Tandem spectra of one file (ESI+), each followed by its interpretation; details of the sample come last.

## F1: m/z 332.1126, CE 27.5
- very strong, above 70% of base peak: 180.0656 [C9H10NO3+]
- strong, 30-70%: 123.0443 [C7H7O2+] / 332.1126 [precursor]
- medium, 10-30%: 138.0551 [C7H8NO2+] / 139.0390 [C7H7O3+] / 147.0440 [C9H7O2+] / 152.0706 [C8H10NO2+] / 163.0389 [C9H7O3+] / 164.0707 [C9H10NO2+] / 165.0548 [C9H9O3+] / 168.0655 [C8H10NO3+] / 182.0811 [C9H12NO3+] / 194.0813 [C10H12NO3+]
- weak, below 10%: 56.0504 [C3H6N+]
Interpretation: C17H18NO6+; most likely C17H17NO6 as [M+H]+. No structure assigned. Estimated probability 0.94.

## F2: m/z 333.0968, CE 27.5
- very strong, above 70% of base peak: 151.0391 [C8H7O3+]
- strong, 30-70%: 181.0497 [C9H9O4+] / 195.0652 [C10H11O4+]
- medium, 10-30%: 79.0549 [C6H7+] / 107.0496 [C7H7O+] / 167.0705 [C9H11O3+]
- weak, below 10%: 95.0498 [C6H7O+] / 98.9847 / 137.0233 [C7H5O3+] / 137.0596 [C8H9O2+] / 153.0547 [C8H9O3+] / 166.0265 / 179.0337 [C9H7O4+] / 180.0419
Interpretation: C17H17O7+; most likely C17H16O7 as [M+H]+. No structure assigned. Estimated probability 1.00.

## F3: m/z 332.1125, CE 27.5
- very strong, above 70% of base peak: 180.0655 [C9H10NO3+] / 332.1120 [precursor]
- strong, 30-70%: 123.0442 [C7H7O2+] / 139.0390 [C7H7O3+]
- medium, 10-30%: 98.9847 / 147.0440 [C9H7O2+] / 152.0706 [C8H10NO2+] / 163.0391 [C9H7O3+] / 164.0705 [C9H10NO2+] / 165.0546 [C9H9O3+] / 168.0651 [C8H10NO3+] / 182.0809 [C9H12NO3+] / 194.0811 [C10H12NO3+]
- weak, below 10%: 138.0551 [C7H8NO2+]
Interpretation: C17H18NO6+; most likely C17H17NO6 as [M+H]+. No structure assigned. Estimated probability 0.94.

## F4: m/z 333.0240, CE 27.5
- very strong, above 70% of base peak: 287.0184
- strong, 30-70%: 203.0338 [C11H7O4+] / 231.0287 [C12H7O5+] / 333.0238 [precursor]
- medium, 10-30%: 95.0132 [C5H3O2+] / 259.0237 [C13H7O6+]
- weak, below 10%: 98.9845 / 139.0389 / 153.0181 [C7H5O4+] / 163.0394 / 165.0546 / 193.0132 [C9H5O5+] / 233.0448 [C12H9O5+] / 288.0215
Interpretation: Composition C15H9O9+; not identified further. Estimated probability 1.00.

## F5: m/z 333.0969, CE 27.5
- very strong, above 70% of base peak: 151.0390 [C8H7O3+]
- strong, 30-70%: 123.0443 [C7H7O2+] / 167.0704 [C9H11O3+]
- medium, 10-30%: 179.0341 [C9H7O4+] / 333.0968 [precursor]
- weak, below 10%: 81.0342 [C5H5O+] / 83.0498 [C5H7O+] / 91.0548 [C7H7+] / 95.0497 [C6H7O+] / 107.0497 [C7H7O+] / 133.0284 [C8H5O2+] / 153.0182 [C7H5O4+] / 163.0389 [C9H7O3+] / 179.0701 [C10H11O3+]
Interpretation: C17H17O7+; most likely C17H16O7 as [M+H]+. No structure assigned. Likely class: Isoflavonoids. Estimated probability 0.99.

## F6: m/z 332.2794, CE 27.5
- very strong, above 70% of base peak: 60.0453 [C2H6NO+]
- strong, 30-70%: 332.2794 [precursor]
- medium, 10-30%: 67.0550 [C5H7+] / 98.9846 / 296.2584 [C18H34NO2+] / 314.2688 [C18H36NO3+]
- weak, below 10%: 55.0551 [C4H7+] / 56.0504 [C3H6N+] / 69.0706 [C5H9+] / 79.0550 [C6H7+] / 81.0706 [C6H9+] / 93.0704 [C7H9+] / 95.0860 [C7H11+] / 278.2477 [C18H32NO+]
Interpretation: C18H38NO4+; most likely C18H37NO4 as [M+H]+. No structure assigned. Estimated probability 0.95.
Candidates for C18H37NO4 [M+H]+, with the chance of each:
  0.14 OCC(O)CCCCCCCCCCC1CCC(O)C(CO)N1
  0.86 not listed

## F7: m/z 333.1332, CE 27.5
- very strong, above 70% of base peak: 147.0441 [C9H7O2+]
- strong, 30-70%: 91.0548 [C7H7+] / 119.0494 [C8H7O+] / 163.0390 [C9H7O3+] / 179.0703 [C10H11O3+]
- medium, 10-30%: 107.0494 [C7H7O+] / 133.0650 [C9H9O+] / 135.0441 [C8H7O2+] / 137.0597 [C8H9O2+] / 161.0600 [C10H9O2+] / 164.0468 [C9H8O3+•] / 167.0704 [C9H11O3+] / 178.0625 [C10H10O3+•] / 193.0860 [C11H13O3+]
Interpretation: Composition C18H21O6+; not identified further. Estimated probability 1.00.

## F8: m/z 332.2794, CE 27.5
- very strong, above 70% of base peak: 60.0452 [C2H6NO+]
- strong, 30-70%: 332.2793 [precursor]
- medium, 10-30%: 81.0705 [C6H9+] / 296.2582 [C18H34NO2+] / 314.2693 [C18H36NO3+]
- weak, below 10%: 56.0504 [C3H6N+] / 67.0550 [C5H7+] / 69.0708 / 79.0550 [C6H7+] / 91.0548 [C7H7+] / 93.0707 [C7H9+] / 95.0861 [C7H11+] / 98.9847 / 278.2483 [C18H32NO+]
Interpretation: C18H38NO4+; most likely C18H37NO4 as [M+H]+. No structure assigned. Estimated probability 0.95.
Candidates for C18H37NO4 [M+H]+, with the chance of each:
  0.14 OCC(O)CCCCCCCCCCC1CCC(O)C(CO)N1
  0.86 not listed

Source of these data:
Study organism: Indigofera bungeana
Instrument: Q Exactive
Project: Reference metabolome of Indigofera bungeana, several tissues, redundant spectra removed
